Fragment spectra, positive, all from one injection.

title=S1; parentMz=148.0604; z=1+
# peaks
84.044[57] C4H6NO+ (CH2O2 + H2O lost)
84.080[20]
85.027[2]
85.045[2]
88.040[2]
102.054[35] C4H8NO2+ (CH2O2 lost)
103.055[2]
104.052[6]
129.100[2]
130.050[63] C5H8NO3+ (H2O lost)
130.086[27]
131.037[2]
133.032[6]
148.061[100] C5H10NO4+ precursor
Result: Best structure, with high confidence: glutamic acid, NC(CCC(=O)O)C(=O)O (C5H9NO4, [M+H]+). Likely class: Carboxylic acids and derivatives. Confidence 0.94. It comes off at 17 s.
Candidates for C5H9NO4 [M+H]+, with the chance of each: 0.94 glutamic acid, NC(CCC(=O)O)C(=O)O; 0.06 other

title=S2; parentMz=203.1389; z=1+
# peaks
86.097[13] C5H12N+
125.978[6]
132.103[72] C6H14NO2+ (C3H5NO lost)
148.111[5]
157.020[7]
157.102[5]
157.135[22]
158.013[11]
173.987[8]
175.100[7]
176.097[5]
184.968[6]
185.102[5]
203.139[100] C9H19N2O3+ precursor
Result: Ion C9H19N2O3+, likely [M+H]+ of C9H18N2O3; structure open. Likely class: Carboxylic acids and derivatives. Confidence 0.97. It comes off at 67 s.
Candidates for C9H18N2O3 [M+H]+, with the chance of each: 0.30 Ala-Ile, CCC(C)C(NC(=O)C(C)N)C(=O)O; 0.30 Ala-Leu, CC(C)CC(NC(=O)C(C)N)C(=O)O; 0.40 other

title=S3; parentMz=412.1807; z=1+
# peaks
84.044[16] C4H6NO+
116.071[9] C5H10NO2+
126.055[95] C6H8NO2+
138.056[22]
139.056[8]
144.066[60] C6H10NO3+
168.067[18]
186.076[51] C8H12NO4+
204.087[100] C8H14NO5+
205.101[8]
250.129[92] C10H20NO6+
251.125[13]
295.112[9]
366.137[12] C14H24NO10+ (C2H6O lost)
Result: Ion C16H30NO11+, likely [M+H]+ of C16H29NO11; structure open. Likely class: Organooxygen compounds. Confidence 0.94. It comes off at 93 s.
Candidates for C16H29NO11 [M+H]+, with the chance of each: 0.16 CCOC1OC(CO)C(O)C(OC2OC(CO)C(O)C(O)C2O)C1NC(C)=O (in silico); 0.03 CCOC1OC(CO)C(O)C(OC2OC(CO)C(O)C(O)C2NC(C)=O)C1O; 0.81 other

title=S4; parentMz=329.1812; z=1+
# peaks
116.069[35]
127.087[14] C6H11N2O+
141.102[20] C7H13N2O+
169.099[18]
186.125[100]
187.131[9]
213.167[12]
214.120[62]
215.118[14] C13H15N2O+
215.139[40] C10H19N2O3+
252.156[9] C9H22N3O5+ (C5H3N lost)
310.127[19]
313.189[9]
329.181[30] C14H25N4O5+ precursor
Result: Ion C14H25N4O5+, likely [M+H]+ of C14H24N4O5; structure open. Confidence 0.92. It comes off at 99 s.
Candidates for C14H24N4O5 [M+H]+, with the chance of each: 0.43 Asn-Val-Pro, CC(C)C(NC(=O)C(N)CC(N)=O)C(=O)N1CCCC1C(=O)O; 0.57 other

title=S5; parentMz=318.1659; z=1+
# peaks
86.097[38] C5H12N+
102.053[28]
132.102[47] C6H14NO2+
141.065[42] C6H9N2O2+
159.077[74] C6H11N2O3+
173.128[18] C8H17N2O2+
186.086[41] C7H12N3O3+
187.071[100] C7H11N2O4+
201.125[28] C12H15N3+•
213.160[30] C11H21N2O2+
215.140[33] C10H19N2O3+
300.158[27]
316.186[62]
318.164[34] C13H24N3O6+ precursor
Result: Ion C13H24N3O6+, likely [M+H]+ of C13H23N3O6; structure open. Confidence 0.97. It comes off at 101 s.

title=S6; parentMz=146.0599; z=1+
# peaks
96.125[8]
100.076[10]
102.079[4]
117.056[5]
118.064[80] C8H8N+ (CO lost)
127.038[8]
130.035[11]
146.061[100] C9H8NO+ precursor
Result: The ion is C9H8NO+. Confidence 1.00. It comes off at 107 s.

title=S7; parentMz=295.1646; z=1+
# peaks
84.042[6]
86.096[29] C5H12N+
116.072[9]
119.048[7] C8H7O+
120.080[36] C8H10N+
121.081[8]
132.102[7] C6H14NO2+
136.076[100] C8H10NO+
137.080[8]
147.111[8]
166.086[36] C9H12NO2+
186.094[7]
232.097[7]
295.165[46] C15H23N2O4+ precursor
Result: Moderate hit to H-Tyr-Leu-OH, C(C)(C)CC(NC(=O)C(N)Cc1ccc(O)cc1)C(=O)O; C15H22N2O4 as [M+H]+. The formula is firmer than the structure. It comes off at 117 s.

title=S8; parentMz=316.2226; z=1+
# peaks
86.096[73] C5H12N+
116.070[60] C5H10NO2+
159.103[19]
171.149[77] C9H19N2O+
173.129[34] C8H17N2O2+
199.143[100] C10H19N2O2+
199.182[21]
200.145[22]
201.119[31]
215.137[28]
217.155[30] C10H21N2O3+ (C5H9NO lost)
227.173[24]
314.206[38]
316.221[43] C15H30N3O4+ precursor
Result: Ion C15H30N3O4+, likely [M+H]+ of C15H29N3O4; structure open. Confidence 0.95. It comes off at 122 s.

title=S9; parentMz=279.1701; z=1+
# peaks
86.096[13] C5H12N+
120.011[3]
120.081[100] C8H10N+
121.083[17]
123.043[2]
130.064[4]
132.104[9]
143.121[6]
156.077[3]
204.138[3]
216.106[3]
233.146[3]
233.165[3] C14H21N2O+ (CH2O2 lost)
279.170[47] C15H23N2O3+ precursor
Result: C15H22N2O3, [M+H]+: H-Phe-Leu-OH or an isomer (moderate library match). CC(C)CC(NC(=O)C(N)Cc1ccccc1)C(=O)O Could also be Phenylalanylisoleucine (CCC(C)C(NC(=O)C(N)Cc1ccccc1)C(=O)O). It comes off at 143 s.

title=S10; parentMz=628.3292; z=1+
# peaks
127.087[3]
155.082[9]
186.124[8] C8H16N3O2+
187.072[3]
243.134[8]
256.129[3]
284.124[18]
285.128[5]
318.166[4]
397.209[4]
415.218[100] C18H31N4O7+
416.222[20]
497.240[3]
628.329[90] C27H46N7O10+ precursor
Result: Ion C27H46N7O10+, likely [M+H]+ of C27H45N7O10; structure open. Confidence 0.98. It comes off at 144 s.
Candidates for C27H45N7O10 [M+H]+, with the chance of each: 0.08 CCC(C)C(NC(=O)C(CCC(=O)O)NC(=O)CNC(=O)C1CCCN1C(=O)C(NC(=O)C(N)CC(N)=O)C(C)C)C(=O)O (in silico); 0.03 CC(C)CC(NC(=O)C(CCC(=O)O)NC(=O)CNC(=O)C1CCCN1C(=O)C(NC(=O)C(N)CC(N)=O)C(C)C)C(=O)O (in silico); 0.89 other

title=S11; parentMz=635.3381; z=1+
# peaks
86.096[5] C5H12N+
181.095[6]
211.109[7]
211.150[3]
217.119[34] C10H13N6+
218.120[4]
296.159[6]
314.171[100] C14H24N3O5+
315.173[20]
391.233[5]
419.225[6]
427.253[11]
617.321[7]
635.338[82] C30H47N6O9+ precursor
Result: Ion C30H47N6O9+, likely [M+H]+ of C30H46N6O9; structure open. Confidence 0.90. It comes off at 159 s.
Candidates for C30H46N6O9 [M+H]+, with the chance of each: 0.13 CC(C)CC(NC(=O)C1CCCN1C(=O)C1CCC(=O)N1)C(=O)N1CCCC1C(=O)N1CCCC1C(=O)NC(C(=O)O)C(C)O (in silico); 0.03 CCC(C)C(NC(=O)C1CCCN1C(=O)C1CCC(=O)N1)C(=O)N1CCCC1C(=O)N1CCCC1C(=O)NC(C(=O)O)C(C)O (in silico); 0.84 other

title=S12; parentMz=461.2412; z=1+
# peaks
104.051[4]
120.079[7]
136.077[6]
157.097[10] C7H13N2O2+
205.102[15] C16H13+
213.163[4]
215.141[8]
229.154[100] C11H21N2O3+
230.160[12]
233.093[5] C12H13N2O3+
263.140[4] C14H19N2O3+
441.217[6]
459.262[20]
461.244[37] C20H37N4O6S+ precursor
Result: Ion C20H37N4O6S+, likely [M+H]+ of C20H36N4O6S; structure open. Likely class: Carboxylic acids and derivatives. Confidence 0.91. It comes off at 179 s.
Candidates for C20H36N4O6S [M+H]+, with the chance of each: 0.13 CCC(C)C(NC(=O)C1CCCN1C(=O)C(CCSC)NC(=O)C(N)C(C)O)C(=O)O (in silico); 0.06 CSCCC(NC(=O)C(N)C(C)O)C(=O)N1CCCC1C(=O)NC(CC(C)C)C(=O)O (in silico); 0.81 other

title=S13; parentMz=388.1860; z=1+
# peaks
98.058[14]
116.071[100] C5H10NO2+
120.079[22]
121.085[7]
126.055[53] C6H8NO2+
180.101[13] C10H14NO2+
181.109[16] C10H15NO2+•
245.127[48] C14H17N2O2+
273.122[29] C15H17N2O3+
274.128[11]
303.171[13] C17H23N2O3+ (C3H3NO2 lost)
304.174[30]
386.208[9]
388.187[24] C20H26N3O5+ precursor
Result: Ion C20H26N3O5+, likely [M+H]+ of C20H25N3O5; structure open. Likely class: Carboxylic acids and derivatives. Confidence 0.96. It comes off at 188 s.
Candidates for C20H25N3O5 [M+H]+, with the chance of each: 0.20 O=CN1CCCC1C(=O)NC(Cc1ccccc1)C(=O)N1CCCC1C(=O)O (in silico); 0.80 other

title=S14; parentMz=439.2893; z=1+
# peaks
86.096[59] C5H12N+
116.071[28] C5H10NO2+
183.146[28]
200.130[28] C13H16N2+•
210.161[12]
211.145[83] C11H19N2O2+
213.123[12] C10H17N2O3+
215.139[32] C10H19N2O3+
228.120[48] C9H16N4O3+•
229.153[33]
324.231[27]
326.222[11] C20H28N3O+
327.196[38]
439.294[100] C22H39N4O5+ precursor
Result: Ion C22H39N4O5+, likely [M+H]+ of C22H38N4O5; structure open. Likely class: Polypeptides. Confidence 0.92. It comes off at 198 s.
Candidates for C22H38N4O5 [M+H]+, with the chance of each: 0.05 CCC(C)C(N)C(=O)N1CCCC1C(=O)NC(CC(C)C)C(=O)N1CCCC1C(=O)O (in silico); 0.04 CC(C)CC(N)C(=O)N1CCCC1C(=O)NC(CC(C)C)C(=O)N1CCCC1C(=O)O (in silico); 0.03 CCC(C)C(NC(=O)C1CCCN1C(=O)C(N)CC(C)C)C(=O)N1CCCC1C(=O)O (in silico); 0.88 other

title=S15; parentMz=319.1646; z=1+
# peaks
120.081[15] C8H10N+
134.061[38]
135.066[11]
148.076[100] C9H10NO+
149.086[12]
166.087[85] C9H12NO2+
167.092[14]
194.082[51] C10H12NO3+
195.088[10]
259.138[9]
291.173[9]
292.172[9]
301.152[30]
319.163[39] C17H23N2O4+ precursor
Result: Ion C17H23N2O4+, likely [M+H]+ of C17H22N2O4; structure open. Confidence 0.90. It comes off at 210 s.

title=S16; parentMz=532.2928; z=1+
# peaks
126.023[22] C2H8NO3S+
208.063[37] C7H14NO4S+
335.237[33] C24H31O+
336.242[9]
353.244[18]
460.249[71]
461.253[20]
478.263[100] C26H40NO5S+ (3 H2O lost)
479.265[32]
480.266[10]
496.269[28]
514.278[21]
530.296[20]
532.296[26] C26H46NO8S+ precursor
Result: Ion C26H46NO8S+, likely [M+H]+ of C26H45NO8S; structure open. Confidence 0.96. It comes off at 212 s.

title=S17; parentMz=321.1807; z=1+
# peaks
108.080[26] C7H10N+
136.077[56]
150.092[42]
166.084[56]
168.102[78] C9H14NO2+
178.087[41] C10H12NO2+
194.081[21] C10H12NO3+
196.096[19] C10H14NO3+
291.169[23] C16H23N2O3+ (CH2O lost)
293.185[38] C16H25N2O3+ (CO lost)
301.151[33]
303.171[98] C17H23N2O3+ (H2O lost)
304.179[19] C17H24N2O3+•
321.181[100] C17H25N2O4+ precursor
Result: Ion C17H25N2O4+, likely [M+H]+ of C17H24N2O4; structure open. Confidence 0.92. It comes off at 224 s.

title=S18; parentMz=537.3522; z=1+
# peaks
85.065[7] C5H9O+
129.065[8] C5H9N2O2+
130.050[31] C5H8NO3+
147.076[39] C5H11N2O3+
180.101[7] C10H14NO2+
237.167[8]
319.242[12]
337.254[12]
353.255[7] C20H35NO4+•
355.261[8] C24H35O2+
424.925[8]
501.333[10] C29H45N2O5+ (2 H2O lost)
519.335[10]
537.353[100] C29H49N2O7+ precursor
Result: The ion is C29H49N2O7+. Likely class: Steroids and steroid derivatives. Confidence 1.00. It comes off at 248 s.

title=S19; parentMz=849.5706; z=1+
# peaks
175.115[3]
177.127[3]
335.237[12] C24H31O+
343.264[5] C23H35O2+
353.247[34] C24H33O2+
354.252[9]
355.257[3]
371.257[45] C24H35O3+
372.262[10]
389.268[48] C24H37O4+
390.270[8]
407.279[100] C24H39O5+
408.283[30]
425.286[3]
Result: Tentative composition C48H81O12+. Likely class: Steroids and steroid derivatives. Confidence 0.82. It comes off at 284 s.

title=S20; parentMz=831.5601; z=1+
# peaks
135.115[6]
163.112[8] C11H15O+
335.235[13] C24H31O+
353.247[41] C24H33O2+
354.248[11]
355.263[30] C24H35O2+
371.255[51]
372.261[9]
373.273[25] C24H37O3+
389.269[74] C24H37O4+
390.271[17]
391.284[22] C24H39O4+
407.278[100] C24H39O5+
408.282[31]
Result: The ion is C48H79O11+. This ion alone may not settle the call. Confidence 0.95. It comes off at 286 s.

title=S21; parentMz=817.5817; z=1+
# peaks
261.185[6] C17H25O2+
353.250[10]
355.263[41] C24H35O2+
356.265[11]
371.258[12] C24H35O3+
373.274[100] C24H37O3+
374.277[24]
389.266[13] C24H37O4+
391.283[20] C24H39O4+
392.286[7]
407.280[22] C24H39O5+
408.275[5]
799.576[5] C48H79O9+ (H2O lost)
817.580[16]
Result: The ion is C48H81O10+. Likely class: Steroids and steroid derivatives. Confidence 1.00. It comes off at 289 s.
Candidates for C24H40O5 [2M+H]+, with the chance of each: 0.30 Muricholic acid, CC(CCC(=O)O)C1CCC2C3C(O)C(O)C4CC(O)CCC4(C)C3CCC12C; 0.07 CC(CCC(=O)O)C1CCC2C3C(O)CC4CC(O)CCC4(C)C3C(O)CC12C; 0.63 other

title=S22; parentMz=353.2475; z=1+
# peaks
143.085[12] C11H11+
145.100[21] C11H13+
183.119[13]
199.150[12]
209.132[17] C16H17+
235.149[21] C18H19+
245.154[40] C16H21O2+
253.161[15]
271.168[34] C18H23O2+ (C6H10 lost)
285.183[12]
297.183[13] C20H25O2+ (C4H8 lost)
317.227[21] C24H29+ (2 H2O lost)
335.237[26] C24H31O+ (H2O lost)
353.247[100] C24H33O2+ precursor
Result: The ion is C24H33O2+. Likely class: Steroids and steroid derivatives. Confidence 1.00. It comes off at 307 s.

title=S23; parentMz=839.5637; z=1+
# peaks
355.263[4] C24H35O2+
429.260[32]
430.264[12]
431.277[100]
432.275[20]
433.281[4]
447.238[5] C25H35O7+
449.289[6]
465.260[4] C27H38NaO5+
632.412[27]
632.921[12]
633.408[4]
837.556[5]
839.561[20]
Result: The ion is C48H80NaO10+. Confidence 1.00. It comes off at 318 s.

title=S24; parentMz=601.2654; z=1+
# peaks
239.122[3]
243.110[3]
255.114[2]
257.131[4]
271.146[7]
285.122[9] C16H17N2O3+
299.139[100] C17H19N2O3+
300.144[20]
301.121[3]
301.153[6] C17H21N2O3+
303.134[15] C16H19N2O4+
304.137[3]
601.269[10] C33H37N4O7+ precursor
Result: The ion is C33H37N4O7+. Likely class: Tetrapyrroles and derivatives. Confidence 0.95. It comes off at 327 s.

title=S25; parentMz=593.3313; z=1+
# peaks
124.076[6] C7H10NO+
138.091[4]
180.102[57] C10H14NO2+
181.106[10]
301.155[8] C17H21N2O3+
303.171[100] C17H23N2O3+
304.173[21]
305.186[3]
343.163[14] C14H23N4O6+
344.171[4]
468.248[27] C26H34N3O5+
469.250[5]
470.257[3]
593.334[39] C33H45N4O6+ precursor
Result: Ion C33H45N4O6+, likely [M+H]+ of C33H44N4O6; structure open. Likely class: Tetrapyrroles and derivatives. Confidence 0.99. It comes off at 343 s.
Candidates for C33H44N4O6 [M+H]+, with the chance of each: 0.47 Urobilinogen, CCC1=C(C)C(Cc2[nH]c(Cc3[nH]c(CC4NC(=O)C(C)=C4CC)c(C)c3CCC(=O)O)c(CCC(=O)O)c2C)NC1=O; 0.14 CCC1=C(C)C(Cc2[nH]c(Cc3[nH]c(CC4NC(=O)C(CC)=C4C)c(C)c3CCC(=O)O)c(CCC(=O)O)c2C)NC1=O; 0.39 other

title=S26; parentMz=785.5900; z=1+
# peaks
195.137[3]
215.179[3]
247.171[2]
261.183[3]
321.254[2]
339.268[6] C24H35O+
357.279[100] C24H37O2+
358.282[20]
359.284[5]
375.288[20] C24H39O3+
376.294[5]
393.299[2]
767.584[3]
785.591[17] C48H81O8+ precursor
Result: The ion is C48H81O8+. Likely class: Steroids and steroid derivatives. Confidence 1.00. It comes off at 400 s.
Candidates for C24H40O4 [2M+H]+, with the chance of each: 0.30 ChenoDeoxyCholic acid, CC(CCC(=O)O)C1CCC2C3C(O)CC4CC(O)CCC4(C)C3CCC12C; 0.06 Hyodeoxycholic acid, CC(CCC(=O)O)C1CCC2C3CC(O)C4CC(O)CCC4(C)C3CCC12C; 0.64 other

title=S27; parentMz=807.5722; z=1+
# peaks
329.246[11]
347.257[8]
357.276[11] C22H38NaO2+
411.218[5] C25H31O5+
413.266[9] C24H38NaO4+
414.268[4]
415.282[100]
416.287[26]
417.289[6]
433.290[13]
434.292[5]
608.423[10]
608.930[9]
807.572[22] C48H80NaO8+ precursor
Result: The ion is C48H80NaO8+. Likely class: Steroids and steroid derivatives. Confidence 1.00. It comes off at 404 s.

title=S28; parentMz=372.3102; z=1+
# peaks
85.028[36] C4H5O2+
86.030[3]
106.052[3]
163.073[3]
188.110[3]
211.208[5]
282.274[4]
313.232[6]
341.062[3]
348.183[3]
355.263[3]
355.292[3]
356.217[3]
372.310[100] C21H42NO4+ precursor
Result: The ion is C21H42NO4+. Likely class: Fatty Acyls. Confidence 0.98. It comes off at 421 s.

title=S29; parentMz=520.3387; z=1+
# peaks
86.096[3] C5H12N+
125.000[3] C2H6O4P+
184.073[100] C5H15NO4P+
185.077[8]
337.271[2]
502.334[2]
520.339[74] C26H51NO7P+ precursor
Result: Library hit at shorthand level: LPC 18:2 | C26H50NO7P | [M+H]+. Double-bond position and branching are not determined. It comes off at 424 s.

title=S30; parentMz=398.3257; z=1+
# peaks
85.028[76] C4H5O2+
123.117[6] C9H15+
128.071[6] C6H10NO2+
144.101[6] C7H14NO2+
146.090[9]
274.123[6]
301.108[6]
329.206[7]
339.261[12]
354.948[7]
365.333[7]
387.331[8]
396.312[8]
398.327[100] C23H44NO4+ precursor
Result: The ion is C23H44NO4+. Likely class: Fatty Acyls. Confidence 0.94. It comes off at 440 s.

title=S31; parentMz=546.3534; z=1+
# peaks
104.106[4] C5H14NO+
124.999[8] C2H6O4P+
159.102[3]
184.023[4]
184.074[100]
185.078[12]
202.012[3]
276.104[5]
345.251[3]
409.830[3]
535.662[3]
543.341[5]
544.340[7]
546.354[67] C28H53NO7P+ precursor
Result: Level 3: LPC 20:3 | C28H52NO7P | [M+H]+. Double-bond position and branching are not determined. It comes off at 445 s.

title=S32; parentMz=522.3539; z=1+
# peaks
86.096[2]
124.999[5] C2H6O4P+
184.073[100] C5H15NO4P+
185.078[4]
339.302[4]
519.322[5]
520.331[3]
522.355[69] C26H53NO7P+ precursor
Result: The ion is C26H53NO7P+. Likely class: Glycerophospholipids. Confidence 1.00. It comes off at 454 s.

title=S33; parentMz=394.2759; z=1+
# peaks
81.069[100] C6H9+
95.082[18]
97.100[18]
109.101[46] C8H13+
121.101[59] C9H13+
122.026[92]
123.117[30] C9H15+
137.133[34] C10H17+
149.133[57] C11H17+
161.132[18] C12H17+
163.149[16] C12H19+
177.162[16]
189.165[19]
273.254[49]
Result: The ion is C23H40NO2S+. Likely class: Prenol lipids. Confidence 0.99. It comes off at 454 s.

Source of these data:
Organism: Mus musculus
Acquired on: maXis
Preparation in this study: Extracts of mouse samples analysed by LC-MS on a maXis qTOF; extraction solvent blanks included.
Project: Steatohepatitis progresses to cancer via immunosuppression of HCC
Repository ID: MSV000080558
